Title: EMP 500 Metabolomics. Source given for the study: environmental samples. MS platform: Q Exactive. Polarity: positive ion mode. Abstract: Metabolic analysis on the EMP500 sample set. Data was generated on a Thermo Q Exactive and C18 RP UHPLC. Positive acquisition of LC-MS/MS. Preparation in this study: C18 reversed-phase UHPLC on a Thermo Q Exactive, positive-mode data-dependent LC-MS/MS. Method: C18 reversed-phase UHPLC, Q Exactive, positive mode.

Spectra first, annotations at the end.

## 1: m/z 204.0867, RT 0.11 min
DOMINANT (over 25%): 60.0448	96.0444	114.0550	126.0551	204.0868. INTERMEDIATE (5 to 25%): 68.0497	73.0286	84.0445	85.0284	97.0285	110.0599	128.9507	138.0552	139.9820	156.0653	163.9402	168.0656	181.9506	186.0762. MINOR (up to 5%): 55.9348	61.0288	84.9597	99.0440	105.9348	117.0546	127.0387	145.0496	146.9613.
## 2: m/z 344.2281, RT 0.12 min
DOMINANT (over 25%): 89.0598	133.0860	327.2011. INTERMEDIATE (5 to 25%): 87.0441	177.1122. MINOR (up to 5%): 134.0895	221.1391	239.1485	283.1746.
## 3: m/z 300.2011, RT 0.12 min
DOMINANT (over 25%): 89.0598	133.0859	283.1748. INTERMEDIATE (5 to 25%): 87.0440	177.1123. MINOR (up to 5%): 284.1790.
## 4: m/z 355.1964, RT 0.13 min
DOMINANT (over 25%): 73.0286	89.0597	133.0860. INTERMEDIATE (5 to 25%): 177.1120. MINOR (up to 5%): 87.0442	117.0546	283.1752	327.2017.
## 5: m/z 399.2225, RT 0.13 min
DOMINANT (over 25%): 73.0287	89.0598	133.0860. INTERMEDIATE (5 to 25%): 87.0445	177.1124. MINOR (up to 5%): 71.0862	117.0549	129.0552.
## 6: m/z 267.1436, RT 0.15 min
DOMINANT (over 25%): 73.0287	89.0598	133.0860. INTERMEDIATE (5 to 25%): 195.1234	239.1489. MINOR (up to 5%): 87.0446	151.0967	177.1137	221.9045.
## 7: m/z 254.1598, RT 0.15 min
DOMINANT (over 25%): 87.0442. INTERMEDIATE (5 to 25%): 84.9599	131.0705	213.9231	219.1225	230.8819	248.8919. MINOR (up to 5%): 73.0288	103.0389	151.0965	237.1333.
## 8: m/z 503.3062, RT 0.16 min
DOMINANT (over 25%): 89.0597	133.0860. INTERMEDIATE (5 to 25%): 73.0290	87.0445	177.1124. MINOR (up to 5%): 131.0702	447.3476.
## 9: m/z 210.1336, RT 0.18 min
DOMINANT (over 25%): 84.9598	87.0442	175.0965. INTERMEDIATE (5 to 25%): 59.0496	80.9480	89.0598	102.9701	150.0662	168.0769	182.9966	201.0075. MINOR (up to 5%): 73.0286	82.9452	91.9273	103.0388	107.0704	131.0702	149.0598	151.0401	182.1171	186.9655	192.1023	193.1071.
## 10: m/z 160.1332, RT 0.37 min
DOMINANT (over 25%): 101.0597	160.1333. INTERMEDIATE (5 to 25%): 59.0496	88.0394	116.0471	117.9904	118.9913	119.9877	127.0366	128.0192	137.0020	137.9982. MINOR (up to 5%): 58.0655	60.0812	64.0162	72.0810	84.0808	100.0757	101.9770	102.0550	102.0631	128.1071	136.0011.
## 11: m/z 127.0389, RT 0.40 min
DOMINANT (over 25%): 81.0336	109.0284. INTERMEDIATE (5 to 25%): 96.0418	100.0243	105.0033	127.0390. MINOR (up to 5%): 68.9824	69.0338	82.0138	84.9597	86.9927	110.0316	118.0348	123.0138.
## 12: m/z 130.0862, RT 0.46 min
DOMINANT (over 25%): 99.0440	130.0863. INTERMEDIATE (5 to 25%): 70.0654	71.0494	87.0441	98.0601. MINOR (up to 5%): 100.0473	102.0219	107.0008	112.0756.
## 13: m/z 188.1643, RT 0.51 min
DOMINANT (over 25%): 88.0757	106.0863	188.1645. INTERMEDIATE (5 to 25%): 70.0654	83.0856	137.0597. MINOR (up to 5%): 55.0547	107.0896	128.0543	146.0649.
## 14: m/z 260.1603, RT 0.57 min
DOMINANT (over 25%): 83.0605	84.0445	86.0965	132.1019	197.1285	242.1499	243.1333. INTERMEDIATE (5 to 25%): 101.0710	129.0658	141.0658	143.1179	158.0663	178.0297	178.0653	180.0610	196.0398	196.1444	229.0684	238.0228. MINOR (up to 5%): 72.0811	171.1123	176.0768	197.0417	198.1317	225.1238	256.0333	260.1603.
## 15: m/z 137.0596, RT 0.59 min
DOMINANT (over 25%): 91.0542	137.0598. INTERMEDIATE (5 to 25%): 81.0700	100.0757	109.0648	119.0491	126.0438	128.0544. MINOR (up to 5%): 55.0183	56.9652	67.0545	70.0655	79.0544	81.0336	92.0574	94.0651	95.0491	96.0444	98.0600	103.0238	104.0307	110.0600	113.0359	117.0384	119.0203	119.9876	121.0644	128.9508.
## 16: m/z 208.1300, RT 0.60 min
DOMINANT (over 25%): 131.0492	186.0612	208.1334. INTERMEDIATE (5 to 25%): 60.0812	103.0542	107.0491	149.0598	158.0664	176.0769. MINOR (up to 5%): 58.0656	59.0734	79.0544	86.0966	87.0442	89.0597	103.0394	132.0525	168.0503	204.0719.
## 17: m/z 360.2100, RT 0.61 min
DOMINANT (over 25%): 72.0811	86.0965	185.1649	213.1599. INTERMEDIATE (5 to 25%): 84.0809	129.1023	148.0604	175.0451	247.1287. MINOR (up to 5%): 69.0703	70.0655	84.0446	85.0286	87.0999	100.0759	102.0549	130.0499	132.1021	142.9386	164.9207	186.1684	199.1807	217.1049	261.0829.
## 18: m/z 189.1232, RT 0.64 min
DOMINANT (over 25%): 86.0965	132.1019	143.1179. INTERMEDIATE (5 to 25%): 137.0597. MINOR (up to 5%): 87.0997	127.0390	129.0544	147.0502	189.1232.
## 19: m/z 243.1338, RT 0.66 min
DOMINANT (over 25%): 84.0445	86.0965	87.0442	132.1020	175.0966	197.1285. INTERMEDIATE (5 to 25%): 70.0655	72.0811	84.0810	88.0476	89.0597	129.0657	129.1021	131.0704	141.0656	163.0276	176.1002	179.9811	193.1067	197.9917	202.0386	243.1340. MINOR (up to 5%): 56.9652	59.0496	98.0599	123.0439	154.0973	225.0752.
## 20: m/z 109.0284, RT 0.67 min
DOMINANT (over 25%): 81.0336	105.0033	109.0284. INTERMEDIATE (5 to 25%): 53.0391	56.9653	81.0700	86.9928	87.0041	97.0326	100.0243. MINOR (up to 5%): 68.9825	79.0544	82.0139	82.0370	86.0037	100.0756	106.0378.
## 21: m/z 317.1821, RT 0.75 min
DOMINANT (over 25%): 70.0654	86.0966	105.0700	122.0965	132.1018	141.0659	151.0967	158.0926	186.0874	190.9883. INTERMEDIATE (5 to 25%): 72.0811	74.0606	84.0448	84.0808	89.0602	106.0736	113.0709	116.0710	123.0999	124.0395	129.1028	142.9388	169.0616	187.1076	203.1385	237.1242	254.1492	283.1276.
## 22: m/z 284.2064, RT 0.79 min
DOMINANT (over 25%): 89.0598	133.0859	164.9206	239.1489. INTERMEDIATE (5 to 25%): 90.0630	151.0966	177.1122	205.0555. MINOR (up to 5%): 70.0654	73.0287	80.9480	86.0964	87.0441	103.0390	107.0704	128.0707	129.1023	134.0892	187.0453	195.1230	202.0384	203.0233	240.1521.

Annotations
1 (204.0867): The ion is C8H14NO5+.
Peaks:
- 204.0868 precursor
- 186.0762 C8H12NO4+ loss of H2O
- 168.0656 C8H10NO3+ loss of 2 H2O
- 156.0653 C7H10NO3+ loss of CH4O2
- 145.0496 C6H9O4+ loss of C2H5NO
- 138.0552 C7H8NO2+ loss of CH6O3
- 126.0551 C6H8NO2+ loss of C2H6O3
- 114.0550 C5H8NO2+ loss of C3H6O3
- 110.0599 C6H8NO+ loss of C2H6O4
- 97.0285 C5H5O2+
- 96.0444 C5H6NO+
- 85.0284 C4H5O2+
- 84.0445 C4H6NO+
- 73.0286 C3H5O2+
- 68.0497 C4H6N+
- 60.0448 C2H6NO+
Ranked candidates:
- CC(=O)NC1C(O)C(O)OC(CO)C1O as [M+H-H2O]+, p=7%
- CC(=O)NC1C(O)C2COC(O2)C1O as [M+H]+, p=6%
- something else, p=87%
2 (344.2281): heptaethylene glycol, OCCOCCOCCOCCOCCOCCOCCO; C14H30O8, [M+NH4]+. No standard was run. Likely class: Organooxygen compounds. Confidence 0.96.
Peaks:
- 327.2011 C14H31O8+ loss of NH3
- 177.1122 C8H17O4+ from *CCOCCOCCOCCO
- 133.0860 C6H13O3+ from *CCOCCOCCO
- 89.0598 C4H9O2+ from *CCOCCO
- 87.0441 C4H7O2+
Ranked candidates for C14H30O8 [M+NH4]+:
- heptaethylene glycol, OCCOCCOCCOCCOCCOCCOCCO, p=96%
- something else, p=4%
3 (300.2011): Hexaethylene glycol, OCCOCCOCCOCCOCCOCCO; C12H26O7, [M+NH4]+. No standard was run. Likely class: Organooxygen compounds. Confidence 0.94.
Peaks:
- 283.1748 C12H27O7+ loss of NH3
- 133.0859 C6H13O3+ from *CCOCCOCCO
- 89.0598 C4H9O2+ from *CCOCCO
- 87.0440 C4H7O2+
Ranked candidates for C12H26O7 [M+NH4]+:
- Hexaethylene glycol, OCCOCCOCCOCCOCCOCCO, p=94%
- something else, p=6%
4 (355.1964): Likely formula C15H30O9 ([M+H]+, ion C15H31O9+). Likely class: Carboxylic acids and derivatives.
Peaks:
- 283.1752 C12H27O7+ loss of C3H4O2
- 177.1120 C8H17O4+
- 133.0860 C6H13O3+
- 89.0597 C4H9O2+
- 73.0286 C3H5O2+
Ranked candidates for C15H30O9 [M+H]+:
- O=COCCOCCOCCOCCOCCOCCOCCO (in silico), p=22%
- something else, p=78%
5 (399.2225): Likely formula C17H34O10 ([M+H]+, ion C17H35O10+).
Peaks:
- 177.1124 C8H17O4+
- 133.0860 C6H13O3+
- 89.0598 C4H9O2+
- 87.0445 C4H7O2+
- 73.0287 C3H5O2+
- 71.0862 C5H11+
Ranked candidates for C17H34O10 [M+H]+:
- O=COCCOCCOCCOCCOCCOCCOCCOCCO (in silico), p=17%
- O=C(O)CCOCCOCCOCCOCCOCCOCCOCCO, p=15%
- something else, p=68%
6 (267.1436): Likely formula C11H22O7 ([M+H]+, ion C11H23O7+). Likely class: Carboxylic acids and derivatives.
Peaks:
- 239.1489 C10H23O6+ loss of CO
- 195.1234 C8H19O5+ loss of C3H4O2
- 133.0860 C6H13O3+
- 89.0598 C4H9O2+
- 73.0287 C3H5O2+
Ranked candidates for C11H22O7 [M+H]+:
- O=COCCOCCOCCOCCOCCO (in silico), p=22%
- something else, p=78%
7 (254.1598): Likely formula C10H20O6 ([M+NH4]+, ion C10H24NO6+).
Peaks:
- 219.1225 C10H19O5+ loss of H2O + NH3
- 131.0705 C6H11O3+
- 87.0442 C4H7O2+
Ranked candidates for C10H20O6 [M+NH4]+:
- O=CCOCCOCCOCCOCCO, p=7%
- 2-[2-[2-(2-hydroxyethoxy)ethoxy]ethoxy]ethyl acetate, CC(=O)OCCOCCOCCOCCO (in silico), p=3%
- something else, p=90%
8 (503.3062): C22H46O12, seen as [M+H]+. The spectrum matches undecaethylene glycol, OCCOCCOCCOCCOCCOCCOCCOCCOCCOCCOCCO (MSI level 2). Class: Organic oxygen compounds / Organooxygen compounds.
Peaks:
- 177.1124 C8H17O4+ from *CCOCCOCCOCCO
- 133.0860 C6H13O3+ from *CCOCCOCCO
- 131.0702 C6H11O3+
- 89.0597 C4H9O2+ from *CCOCCO
- 87.0445 C4H7O2+
9 (210.1336): Likely formula C8H16O5 ([M+NH4]+, ion C8H20NO5+).
Peaks:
- 175.0965 C8H15O4+ loss of H2O + NH3
- 131.0702 C6H11O3+ loss of C2H9NO2
- 107.0704 C4H11O3+
- 89.0598 C4H9O2+
- 87.0442 C4H7O2+
- 73.0286 C3H5O2+
- 59.0496 C3H7O+
Ranked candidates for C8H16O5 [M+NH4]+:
- 2-[2-[2-(2-hydroxyethoxy)ethoxy]ethoxy]acetaldehyde, O=CCOCCOCCOCCO, p=9%
- 2-(2-hydroxyethoxy)ethyl 4-hydroxybutanoate, O=C(CCCO)OCCOCCO, p=9%
- something else, p=82%
10 (160.1332): The ion is C8H18NO2+.
Peaks:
- 160.1333 precursor
- 101.0597 C5H9O2+ loss of C3H9N
- 88.0394 C3H6NO2+ loss of C5H12
- 60.0812 C3H10N+
- 59.0496 C3H7O+
11 (127.0389): The ion is C6H7O3+.
Peaks:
- 127.0390 precursor
- 109.0284 C6H5O2+ loss of H2O
- 81.0336 C5H5O+ loss of CH2O2
12 (130.0862): Likely formula C6H11NO2 ([M+H]+, ion C6H12NO2+). Confidence 0.93.
Peaks:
- 130.0863 precursor
- 112.0756 C6H10NO+ loss of H2O
- 99.0440 C5H7O2+ loss of CH5N
- 98.0601 C5H8NO+ loss of CH4O
- 87.0441 C4H7O2+ loss of C2H5N
- 71.0494 C4H7O+ loss of C2H5NO
- 70.0654 C4H8N+ loss of C2H4O2
13 (188.1643): Likely formula C10H21NO2 ([M+H]+, ion C10H22NO2+). Likely class: Organonitrogen compounds. Confidence 0.97.
Peaks:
- 188.1645 precursor
- 106.0863 C4H12NO2+ loss of C6H10
- 88.0757 C4H10NO+
- 83.0856 C6H11+
- 70.0654 C4H8N+
Ranked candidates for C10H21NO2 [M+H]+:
- Cyclohexyldiethanolamine, OCCN(CCO)C1CCCCC1, p=39%
- something else, p=61%
14 (260.1603): Likely formula C11H21N3O4 ([M+H]+, ion C11H22N3O4+). Likely class: Carboxylic acids and derivatives. Confidence 0.98.
Peaks:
- 260.1603 precursor
- 243.1333 C11H19N2O4+ loss of NH3
- 242.1499 C11H20N3O3+ loss of H2O
- 225.1238 C11H17N2O3+ loss of H2O + NH3
- 197.1285 C10H17N2O2+ loss of CH5NO2
- 196.1444 C10H18N3O+ loss of CH2O2 + H2O
- 143.1179 C7H15N2O+
- 141.0658 C6H9N2O2+
- 132.1019 C6H14NO2+
- 129.0658 C5H9N2O2+
- 101.0710 C4H9N2O+
- 86.0965 C5H12N+
- 84.0445 C4H6NO+
- 83.0605 C4H7N2+
Ranked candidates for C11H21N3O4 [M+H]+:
- Gln-Ile, CCC(C)C(NC(=O)C(N)CCC(N)=O)C(=O)O, p=10%
- Gln-Leu, CC(C)CC(NC(=O)C(N)CCC(N)=O)C(=O)O, p=6%
- something else, p=84%
15 (137.0596): The ion is C8H9O2+. Confidence 1.00.
Peaks:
- 137.0598 precursor
- 119.0491 C8H7O+ loss of H2O
- 109.0648 C7H9O+ loss of CO
- 95.0491 C6H7O+ loss of C2H2O
- 91.0542 C7H7+ loss of CH2O2
- 81.0700 C6H9+ loss of C2O2
- 81.0336 C5H5O+ loss of C3H4O
- 79.0544 C6H7+ loss of C2H2O2
- 67.0545 C5H7+ loss of C3H2O2
- 55.0183 C3H3O+ loss of C5H6O
Ranked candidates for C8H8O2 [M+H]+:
- Phenylacetic acid, O=C(O)Cc1ccccc1, p=10%
- 3-(5-Methyl-2-furyl)prop-2-enal, Cc1ccc(C=CC=O)o1, p=6%
- 3-methylidene-4,6a-dihydro-3aH-cyclopenta[b]furan-2-one, C=C1C(=O)OC2C=CCC12, p=4%
- something else, p=80%
16 (208.1300): The ion is C12H18NO2+. Confidence 0.92.
Peaks:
- 208.1334 precursor
- 149.0598 C9H9O2+ loss of C3H9N
- 131.0492 C9H7O+ loss of C3H11NO
- 107.0491 C7H7O+
- 103.0542 C8H7+
- 87.0442 C4H7O2+
- 60.0812 C3H10N+
- 58.0656 C3H8N+
17 (360.2100): Likely formula C16H29N3O6 ([M+H]+, ion C16H30N3O6+). Likely class: Polypeptides.
Peaks:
- 247.1287 C10H19N2O5+
- 213.1599 C11H21N2O2+
- 185.1649 C10H21N2O+
- 148.0604 C5H10NO4+
- 129.1023 C6H13N2O+
- 86.0965 C5H12N+
- 84.0809 C5H10N+
- 84.0446 C4H6NO+
- 72.0811 C4H10N+
- 70.0655 C4H8N+
Ranked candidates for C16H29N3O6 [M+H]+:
- Ile-Val-Glu, CCC(C)C(N)C(=O)NC(C(=O)NC(CCC(=O)O)C(=O)O)C(C)C, p=48%
- Leu-Val-Glu, CC(C)CC(N)C(=O)NC(C(=O)NC(CCC(=O)O)C(=O)O)C(C)C, p=6%
- Val-Ile-Glu, CCC(C)C(NC(=O)C(N)C(C)C)C(=O)NC(CCC(=O)O)C(=O)O, p=4%
- something else, p=42%
18 (189.1232): Likely formula C8H16N2O3 ([M+H]+, ion C8H17N2O3+). Likely class: Carboxylic acids and derivatives. Confidence 0.96.
Peaks:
- 189.1232 precursor
- 143.1179 C7H15N2O+ loss of CH2O2
- 132.1019 C6H14NO2+ loss of C2H3NO
- 86.0965 C5H12N+
Ranked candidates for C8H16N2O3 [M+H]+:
- Gly-Ile, CCC(C)C(NC(=O)CN)C(=O)O, p=15%
- Gly-Leu, CC(C)CC(NC(=O)CN)C(=O)O, p=12%
- something else, p=73%
19 (243.1338): The ion is C11H19N2O4+. Confidence 1.00.
Peaks:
- 243.1340 precursor
- 197.1285 C10H17N2O2+ loss of CH2O2
- 175.0966 C8H15O4+ loss of C3H4N2
- 141.0656 C6H9N2O2+
- 132.1020 C6H14NO2+
- 131.0704 C6H11O3+
- 129.1021 C6H13N2O+
- 129.0657 C5H9N2O2+
- 89.0597 C4H9O2+
- 87.0442 C4H7O2+
- 86.0965 C5H12N+
- 84.0810 C5H10N+
- 84.0445 C4H6NO+
- 72.0811 C4H10N+
- 70.0655 C4H8N+
- 59.0496 C3H7O+
20 (109.0284): The ion is C6H5O2+. Confidence 1.00.
Peaks:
- 109.0284 precursor
- 81.0336 C5H5O+ loss of CO
- 53.0391 C4H5+ loss of C2O2
Ranked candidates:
- 1,4-benzoquinone, O=C1C=CC(=O)C=C1 as [M+H]+, p=52%
- 1,2-Benzoquinone, O=C1C=CC=CC1=O as [M+H]+, p=20%
- Pyrogallol, Oc1cccc(O)c1O as [M+H-H2O]+, p=4%
- 5-Hydroxymethyl-2-furancarboxaldehyde, O=Cc1ccc(CO)o1 as [M+H-H2O]+, p=3%
- something else, p=21%
21 (317.1821): Ion formula probably C13H25N4O5+.
Peaks:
- 254.1492 C12H20N3O3+ loss of CH5NO2
- 237.1242 C12H17N2O3+ loss of CH8N2O2
- 203.1385 C9H19N2O3+
- 187.1076 C8H15N2O3+
- 186.0874 C7H12N3O3+
- 169.0616 C7H9N2O3+
- 158.0926 C6H12N3O2+
- 151.0967 C6H15O4+
- 141.0659 C6H9N2O2+
- 132.1018 C6H14NO2+
- 129.1028 C6H13N2O+
- 124.0395 C6H6NO2+
- 122.0965 C8H12N+
- 116.0710 C5H10NO2+
- 113.0709 C5H9N2O+
- 105.0700 C8H9+
- 89.0602 C4H9O2+
- 86.0966 C5H12N+
- 84.0808 C5H10N+
- 84.0448 C4H6NO+
- 74.0606 C3H8NO+
- 72.0811 C4H10N+
- 70.0654 C4H8N+
Ranked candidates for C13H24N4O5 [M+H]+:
- Gly-Gln-Leu, CC(C)CC(NC(=O)C(CCC(N)=O)NC(=O)CN)C(=O)O, p=7%
- Asn-Ala-Ile, CCC(C)C(NC(=O)C(C)NC(=O)C(N)CC(N)=O)C(=O)O, p=6%
- Asn-Ala-Leu, CC(C)CC(NC(=O)C(C)NC(=O)C(N)CC(N)=O)C(=O)O, p=6%
- Gly-Gln-Ile, CCC(C)C(NC(=O)C(CCC(N)=O)NC(=O)CN)C(=O)O, p=3%
- something else, p=78%
22 (284.2064): Likely formula C12H26O6 ([M+NH4]+, ion C12H30NO6+). Likely class: Organooxygen compounds. Confidence 0.90.
Peaks:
- 239.1489 C10H23O6+ loss of C2H7N
- 195.1230 C8H19O5+ loss of C4H11NO
- 151.0966 C6H15O4+
- 133.0859 C6H13O3+
- 89.0598 C4H9O2+
- 73.0287 C3H5O2+
Ranked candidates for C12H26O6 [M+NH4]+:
- 3,6,9,12,15-Pentaoxaheptadecan-1-ol, CCOCCOCCOCCOCCOCCO, p=54%
- something else, p=46%
